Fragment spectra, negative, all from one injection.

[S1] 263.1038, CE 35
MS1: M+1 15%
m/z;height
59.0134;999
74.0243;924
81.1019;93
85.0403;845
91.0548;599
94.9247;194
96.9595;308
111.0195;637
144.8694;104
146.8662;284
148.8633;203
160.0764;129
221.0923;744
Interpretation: Ion formula probably C13H15N2O4-. Estimated probability 0.78. RT = 376 s.
Possible structures for C13H16N2O4 [M-H]- (probability): 2-[[(2S)-2-acetamido-3-phenylpropanoyl]amino]acetic acid, CC(=O)NC(Cc1ccccc1)C(=O)NCC(=O)O 14%; none of these 86%
Peak formulas, by exact mass: 221.0923 C11H13N2O3- loss of C2H2O; 160.0764 C10H10NO-; 111.0195 C4H3N2O2-; 91.0548 C7H7-; 85.0403 C3H5N2O-; 74.0243 C2H4NO2-; 59.0134 C2H3O2-

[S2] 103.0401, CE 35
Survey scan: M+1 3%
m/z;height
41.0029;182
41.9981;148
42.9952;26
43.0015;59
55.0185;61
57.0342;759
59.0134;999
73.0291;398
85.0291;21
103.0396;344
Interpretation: The ion is C4H7O3-. Estimated probability 1.00. RT = 376 s.
Peak formulas, by exact mass: 103.0396 C4H7O3- (precursor); 73.0291 C3H5O2- loss of CH2O; 59.0134 C2H3O2- loss of C2H4O; 57.0342 C3H5O- loss of CH2O2; 55.0185 C3H3O- loss of CH4O2; 41.0029 C2HO- loss of C2H6O2

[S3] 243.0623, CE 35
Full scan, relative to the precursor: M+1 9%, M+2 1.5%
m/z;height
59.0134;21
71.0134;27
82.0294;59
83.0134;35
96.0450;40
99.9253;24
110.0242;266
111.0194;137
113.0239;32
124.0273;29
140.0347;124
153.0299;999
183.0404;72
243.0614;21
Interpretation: [M-H]-, C9H12N2O6, c1(O)nc(O)ncc1C1OC(CO)C(O)C1O, Pseudouridine [level 2]. RT = 378 s.
Peak formulas, by exact mass: 243.0614 C9H11N2O6- (precursor); 183.0404 C7H7N2O4- loss of C2H4O2; 153.0299 C6H5N2O3- loss of C3H6O3; 140.0347 C6H6NO3-; 111.0194 C4H3N2O2- from *c1cnc(O)nc1O; 110.0242 C5H4NO2-; 96.0450 C5H6NO-; 83.0134 C4H3O2-; 82.0294 C4H4NO-; 71.0134 C3H3O2-; 59.0134 C2H3O2-

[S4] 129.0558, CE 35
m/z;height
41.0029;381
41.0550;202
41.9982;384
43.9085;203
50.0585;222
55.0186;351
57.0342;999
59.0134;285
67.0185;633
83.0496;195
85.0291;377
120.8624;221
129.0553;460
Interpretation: The ion is C6H9O3-. Estimated probability 1.00. RT = 378 s.
Peak formulas, by exact mass: 129.0553 C6H9O3- (precursor); 85.0291 C4H5O2- loss of C2H4O; 83.0496 C5H7O- loss of CH2O2; 67.0185 C4H3O- loss of C2H6O2; 59.0134 C2H3O2- loss of C4H6O; 57.0342 C3H5O- loss of C3H4O2; 55.0186 C3H3O- loss of C3H6O2; 41.0029 C2HO- loss of C4H8O2

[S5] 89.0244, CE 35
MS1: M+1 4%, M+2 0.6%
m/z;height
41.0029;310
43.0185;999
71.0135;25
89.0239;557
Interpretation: The ion is C3H5O3-. Estimated probability 1.00. RT = 378 s.
Peak formulas, by exact mass: 89.0239 C3H5O3- (precursor); 43.0185 C2H3O- loss of CH2O2; 41.0029 C2HO- loss of CH4O2

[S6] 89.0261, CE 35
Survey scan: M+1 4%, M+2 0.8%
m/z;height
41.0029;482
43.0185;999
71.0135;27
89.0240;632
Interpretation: The ion is C3H5O3-. Estimated probability 0.92. RT = 379 s.
Peak formulas, by exact mass: 89.0240 C3H5O3- (precursor); 43.0185 C2H3O- loss of CH2O2; 41.0029 C2HO- loss of CH4O2

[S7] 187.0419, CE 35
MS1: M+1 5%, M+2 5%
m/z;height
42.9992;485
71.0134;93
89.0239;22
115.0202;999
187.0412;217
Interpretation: Unassigned. RT = 380 s

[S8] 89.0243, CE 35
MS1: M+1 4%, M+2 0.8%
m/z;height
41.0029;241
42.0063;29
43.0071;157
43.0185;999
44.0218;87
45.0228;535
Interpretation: The ion is C3H5O3-. Estimated probability 1.00. RT = 380 s.
Peak formulas, by exact mass: 43.0185 C2H3O- loss of CH2O2; 41.0029 C2HO- loss of CH4O2

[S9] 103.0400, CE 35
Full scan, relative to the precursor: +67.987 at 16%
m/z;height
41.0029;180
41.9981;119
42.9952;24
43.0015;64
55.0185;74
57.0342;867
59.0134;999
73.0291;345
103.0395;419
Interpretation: The ion is C4H7O3-. Estimated probability 1.00. RT = 382 s.
Peak formulas, by exact mass: 103.0395 C4H7O3- (precursor); 73.0291 C3H5O2- loss of CH2O; 59.0134 C2H3O2- loss of C2H4O; 57.0342 C3H5O- loss of CH2O2; 55.0185 C3H3O- loss of CH4O2; 41.0029 C2HO- loss of C2H6O2

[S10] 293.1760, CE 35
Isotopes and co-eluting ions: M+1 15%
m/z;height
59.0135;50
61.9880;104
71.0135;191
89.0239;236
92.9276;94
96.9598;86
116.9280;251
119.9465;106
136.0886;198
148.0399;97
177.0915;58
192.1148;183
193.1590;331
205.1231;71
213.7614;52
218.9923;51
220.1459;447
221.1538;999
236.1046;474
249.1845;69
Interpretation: The ion is C17H25O4-. Class: Prenol lipids. Estimated probability 1.00. RT = 384 s.
Peak formulas, by exact mass: 249.1845 C16H25O2- loss of CO2; 236.1046 C13H16O4-•; 221.1538 C14H21O2- loss of C3H4O2; 220.1459 C14H20O2-•; 205.1231 C13H17O2- loss of C4H8O2; 193.1590 C13H21O-; 192.1148 C12H16O2-•; 177.0915 C11H13O2-; 136.0886 C9H12O-•; 89.0239 C3H5O3-; 71.0135 C3H3O2-; 59.0135 C2H3O2-

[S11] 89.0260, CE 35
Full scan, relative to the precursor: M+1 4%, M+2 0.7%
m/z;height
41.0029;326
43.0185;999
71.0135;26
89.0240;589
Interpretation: The ion is C3H5O3-. Estimated probability 0.92. RT = 384 s.
Peak formulas, by exact mass: 89.0240 C3H5O3- (precursor); 43.0185 C2H3O- loss of CH2O2; 41.0029 C2HO- loss of CH4O2

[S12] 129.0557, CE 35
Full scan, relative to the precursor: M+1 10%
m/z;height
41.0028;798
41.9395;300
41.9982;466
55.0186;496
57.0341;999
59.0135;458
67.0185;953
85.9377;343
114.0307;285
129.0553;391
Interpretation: The ion is C6H9O3-. Estimated probability 1.00. RT = 385 s.
Peak formulas, by exact mass: 129.0553 C6H9O3- (precursor); 67.0185 C4H3O- loss of C2H6O2; 59.0135 C2H3O2- loss of C4H6O; 57.0341 C3H5O- loss of C3H4O2; 55.0186 C3H3O- loss of C3H6O2; 41.0028 C2HO- loss of C4H8O2

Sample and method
Organism: Homo sapiens
Acquired on: Thermo Orbitrap Fusion Lumos Tribrid
Treatment: CD19 CAR T cell therapy
Time: day 28 after CAR T infusion
Method: HILIC negative
Clinical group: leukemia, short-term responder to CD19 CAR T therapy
Material: bone marrow serum
Sample: sample source: Bone marrow serum
Title: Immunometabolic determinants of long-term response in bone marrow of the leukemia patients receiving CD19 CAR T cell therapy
